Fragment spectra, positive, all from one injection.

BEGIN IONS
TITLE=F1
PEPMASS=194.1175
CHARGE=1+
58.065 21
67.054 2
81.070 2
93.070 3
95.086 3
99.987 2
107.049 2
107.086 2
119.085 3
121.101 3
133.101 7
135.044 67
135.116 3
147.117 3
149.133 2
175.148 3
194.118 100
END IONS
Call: Fragments: 135.044 C8H7O2+, 58.065 C3H8N+. The ion is C11H16NO2+. Confidence 1.00. tR 292 s.
Possible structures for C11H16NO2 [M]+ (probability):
- 30% (4-carboxyphenyl)methyl-trimethylazanium, C[N+](C)(C)Cc1ccc(C(=O)O)cc1
- 70% something else

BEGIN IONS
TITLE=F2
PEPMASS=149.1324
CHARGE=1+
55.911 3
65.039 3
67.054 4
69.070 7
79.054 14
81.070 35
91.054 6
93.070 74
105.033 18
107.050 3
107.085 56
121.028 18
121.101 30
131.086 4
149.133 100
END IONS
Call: Fragment formulas: 107.085 C8H11+, 93.070 C7H9+, 81.070 C6H9+. The ion is C11H17+. Confidence 1.00. tR 361 s.

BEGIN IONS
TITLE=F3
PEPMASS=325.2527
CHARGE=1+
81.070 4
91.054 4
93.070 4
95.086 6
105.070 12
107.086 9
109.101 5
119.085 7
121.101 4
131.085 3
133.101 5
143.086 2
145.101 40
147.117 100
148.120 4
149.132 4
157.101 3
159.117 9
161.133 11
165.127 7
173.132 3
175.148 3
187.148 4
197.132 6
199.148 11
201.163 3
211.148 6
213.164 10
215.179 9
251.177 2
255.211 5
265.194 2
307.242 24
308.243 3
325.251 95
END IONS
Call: The ion is C23H33O+. Confidence 0.99. tR 329 s.

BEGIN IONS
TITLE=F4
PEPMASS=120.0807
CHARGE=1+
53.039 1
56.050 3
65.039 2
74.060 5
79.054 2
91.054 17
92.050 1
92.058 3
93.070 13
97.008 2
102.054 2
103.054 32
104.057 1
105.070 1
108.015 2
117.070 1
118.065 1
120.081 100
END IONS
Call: Peaks explained: 103.054 C8H7+, 93.070 C7H9+, 91.054 C7H7+, 79.054 C6H7+, 65.039 C5H5+, 56.050 C3H6N+. The ion is C8H10N+. Confidence 1.00. tR 177 s.

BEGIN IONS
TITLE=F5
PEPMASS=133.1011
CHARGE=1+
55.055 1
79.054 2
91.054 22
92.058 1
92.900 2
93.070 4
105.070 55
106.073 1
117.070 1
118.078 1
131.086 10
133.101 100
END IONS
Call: Main product ions: 105.070 C8H9+, 91.054 C7H7+. The ion is C10H13+. Confidence 1.00. tR 338 s.

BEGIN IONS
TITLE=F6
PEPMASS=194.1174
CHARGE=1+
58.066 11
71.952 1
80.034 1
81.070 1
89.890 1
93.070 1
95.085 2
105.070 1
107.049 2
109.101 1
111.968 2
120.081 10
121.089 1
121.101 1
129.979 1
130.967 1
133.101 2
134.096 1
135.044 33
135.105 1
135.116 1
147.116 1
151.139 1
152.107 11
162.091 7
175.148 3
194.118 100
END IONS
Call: Main product ions: 152.107 C9H14NO+, 135.044 C8H7O2+, 58.066 C3H8N+. The ion is C11H16NO2+. Confidence 0.99. tR 330 s.
Possible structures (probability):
- 5% (2-acetyloxyphenyl)-trimethylazanium, CC(=O)Oc1ccccc1[N+](C)(C)C as [M]+
- 5% Butyl 4-aminobenzoate, CCCCOC(=O)c1ccc(N)cc1 as [M+H]+
- 3% (3-acetyloxyphenyl)-trimethylazanium, CC(=O)Oc1cccc([N+](C)(C)C)c1 as [M]+
- 87% something else

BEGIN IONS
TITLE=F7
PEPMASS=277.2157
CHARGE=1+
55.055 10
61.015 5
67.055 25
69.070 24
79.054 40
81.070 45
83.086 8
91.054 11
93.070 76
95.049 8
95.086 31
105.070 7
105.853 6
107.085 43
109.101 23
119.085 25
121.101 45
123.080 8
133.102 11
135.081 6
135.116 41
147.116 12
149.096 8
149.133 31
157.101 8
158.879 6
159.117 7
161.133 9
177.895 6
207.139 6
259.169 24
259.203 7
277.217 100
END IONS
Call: Fragment formulas: 121.101 C9H13+, 93.070 C7H9+, 81.070 C6H9+. The ion is C18H29O2+. Possibly formed in the source. Confidence 1.00. tR 283 s.

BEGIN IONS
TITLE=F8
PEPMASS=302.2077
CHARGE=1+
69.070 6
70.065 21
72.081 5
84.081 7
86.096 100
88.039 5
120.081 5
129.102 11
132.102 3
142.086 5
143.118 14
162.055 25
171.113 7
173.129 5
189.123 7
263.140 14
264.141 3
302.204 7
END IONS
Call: Fragment formulas: 162.055 C9H8NO2+, 86.096 C5H12N+, 70.065 C4H8N+. Ion C14H28N3O4+, likely [M+H]+ of C14H27N3O4; structure open. Confidence 0.96. tR 161 s.

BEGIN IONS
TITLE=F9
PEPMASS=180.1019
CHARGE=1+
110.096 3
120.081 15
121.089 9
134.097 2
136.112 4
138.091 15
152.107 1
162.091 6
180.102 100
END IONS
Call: Fragment formulas: 162.091 C10H12NO+, 138.091 C8H12NO+, 136.112 C9H14N+, 134.097 C9H12N+, 120.081 C8H10N+, 110.096 C7H12N+. The ion is C10H14NO2+. Confidence 0.99. tR 207 s.

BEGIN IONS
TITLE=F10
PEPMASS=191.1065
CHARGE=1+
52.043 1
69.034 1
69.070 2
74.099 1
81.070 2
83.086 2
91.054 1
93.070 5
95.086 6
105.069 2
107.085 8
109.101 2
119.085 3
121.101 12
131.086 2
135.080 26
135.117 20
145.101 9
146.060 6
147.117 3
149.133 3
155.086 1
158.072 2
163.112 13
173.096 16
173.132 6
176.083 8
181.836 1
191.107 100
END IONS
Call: Fragments: 173.096 C12H13O+, 163.112 C11H15O+, 135.117 C10H15+, 135.080 C9H11O+. The ion is C12H15O2+. Confidence 1.00. tR 331 s.

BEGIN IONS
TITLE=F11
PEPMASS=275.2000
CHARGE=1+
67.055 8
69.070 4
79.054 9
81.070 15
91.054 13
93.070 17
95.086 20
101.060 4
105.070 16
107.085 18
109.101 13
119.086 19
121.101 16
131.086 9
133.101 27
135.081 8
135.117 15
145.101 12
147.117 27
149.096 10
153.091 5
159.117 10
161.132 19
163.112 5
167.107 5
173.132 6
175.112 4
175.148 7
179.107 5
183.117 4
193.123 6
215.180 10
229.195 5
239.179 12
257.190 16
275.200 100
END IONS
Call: The ion is C18H27O2+. Confidence 1.00. tR 345 s.

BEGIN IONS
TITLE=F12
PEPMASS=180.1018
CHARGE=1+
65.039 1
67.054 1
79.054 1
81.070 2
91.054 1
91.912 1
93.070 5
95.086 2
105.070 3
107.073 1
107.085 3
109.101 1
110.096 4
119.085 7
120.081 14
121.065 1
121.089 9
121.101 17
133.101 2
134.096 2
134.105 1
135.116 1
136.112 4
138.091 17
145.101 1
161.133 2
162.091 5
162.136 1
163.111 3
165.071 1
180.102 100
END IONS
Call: Peaks explained: 138.091 C8H12NO+, 121.101 C9H13+. The ion is C10H14NO2+. Confidence 0.98. tR 269 s.

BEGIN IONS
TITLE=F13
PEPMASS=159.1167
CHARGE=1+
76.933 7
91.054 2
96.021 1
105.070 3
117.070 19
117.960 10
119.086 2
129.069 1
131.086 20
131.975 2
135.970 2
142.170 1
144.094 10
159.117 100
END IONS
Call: Fragment formulas: 131.086 C10H11+, 117.070 C9H9+. The ion is C12H15+. Possibly formed in the source. Confidence 1.00. tR 347 s.

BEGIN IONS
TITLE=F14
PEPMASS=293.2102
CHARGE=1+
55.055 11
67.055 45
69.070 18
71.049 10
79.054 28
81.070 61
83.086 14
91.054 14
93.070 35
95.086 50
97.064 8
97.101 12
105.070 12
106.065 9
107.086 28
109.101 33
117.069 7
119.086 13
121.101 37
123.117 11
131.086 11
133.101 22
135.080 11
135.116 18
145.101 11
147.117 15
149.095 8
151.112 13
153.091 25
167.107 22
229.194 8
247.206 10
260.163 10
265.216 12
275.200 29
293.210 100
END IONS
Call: Main product ions: 121.101 C9H13+, 95.086 C7H11+, 81.070 C6H9+, 67.055 C5H7+. The ion is C18H29O3+. Confidence 1.00. tR 344 s.

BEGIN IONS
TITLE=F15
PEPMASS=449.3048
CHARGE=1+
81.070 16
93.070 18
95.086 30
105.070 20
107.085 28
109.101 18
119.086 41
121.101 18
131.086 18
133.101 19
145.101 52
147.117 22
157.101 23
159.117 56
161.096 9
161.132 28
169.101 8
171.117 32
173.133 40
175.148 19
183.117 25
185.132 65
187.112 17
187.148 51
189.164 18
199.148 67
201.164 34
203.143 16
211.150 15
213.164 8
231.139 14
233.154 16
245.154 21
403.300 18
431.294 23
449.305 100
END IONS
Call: Main product ions: 199.148 C15H19+, 187.148 C14H19+, 185.132 C14H17+, 159.117 C12H15+, 145.101 C11H13+, 119.086 C9H11+. The ion is C30H41O3+. Confidence 1.00. tR 340 s.

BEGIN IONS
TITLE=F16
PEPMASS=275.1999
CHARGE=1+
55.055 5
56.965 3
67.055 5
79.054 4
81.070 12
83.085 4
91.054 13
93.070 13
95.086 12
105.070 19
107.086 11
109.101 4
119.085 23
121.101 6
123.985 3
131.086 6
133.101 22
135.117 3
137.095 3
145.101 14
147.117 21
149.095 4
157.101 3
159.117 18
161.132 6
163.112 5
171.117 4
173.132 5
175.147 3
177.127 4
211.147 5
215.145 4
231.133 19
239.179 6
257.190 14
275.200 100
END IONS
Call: Assigned ions: 147.117 C11H15+, 133.101 C10H13+, 119.085 C9H11+, 105.070 C8H9+. The ion is C18H27O2+. Confidence 1.00. tR 314 s.

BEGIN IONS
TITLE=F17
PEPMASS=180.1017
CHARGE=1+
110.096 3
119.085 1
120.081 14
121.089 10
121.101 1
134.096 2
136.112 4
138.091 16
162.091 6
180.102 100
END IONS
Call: Peaks explained: 138.091 C8H12NO+, 120.081 C8H10N+. The ion is C10H14NO2+. Confidence 0.99. tR 237 s.

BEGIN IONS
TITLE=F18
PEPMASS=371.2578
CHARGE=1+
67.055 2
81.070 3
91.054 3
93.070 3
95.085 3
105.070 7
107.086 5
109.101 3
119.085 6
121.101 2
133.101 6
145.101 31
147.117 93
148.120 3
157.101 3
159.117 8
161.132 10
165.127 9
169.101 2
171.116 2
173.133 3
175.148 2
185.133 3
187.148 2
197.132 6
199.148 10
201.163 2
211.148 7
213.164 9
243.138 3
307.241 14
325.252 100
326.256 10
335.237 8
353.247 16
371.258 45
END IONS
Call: Assigned ions: 353.247 C24H33O2+, 325.252 C23H33O+, 307.241 C23H31+, 199.148 C15H19+, 147.117 C11H15+, 145.101 C11H13+. The ion is C24H35O3+. Likely class: Steroids and steroid derivatives. Confidence 1.00. tR 329 s.

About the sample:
Organism or sample type: Mus musculus
Acquired on: Q Exactive
Latitude and longitude as deposited: 40.10 N, 107.25 W
Material: feces
Method: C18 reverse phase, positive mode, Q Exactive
Time: day 48
Strain: C57BL/6N
Social defeat: SHC
Setting: normal light:dark cycle
Treatment: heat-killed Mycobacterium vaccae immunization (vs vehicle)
Dataset: ONR Primary - Stool
Accession: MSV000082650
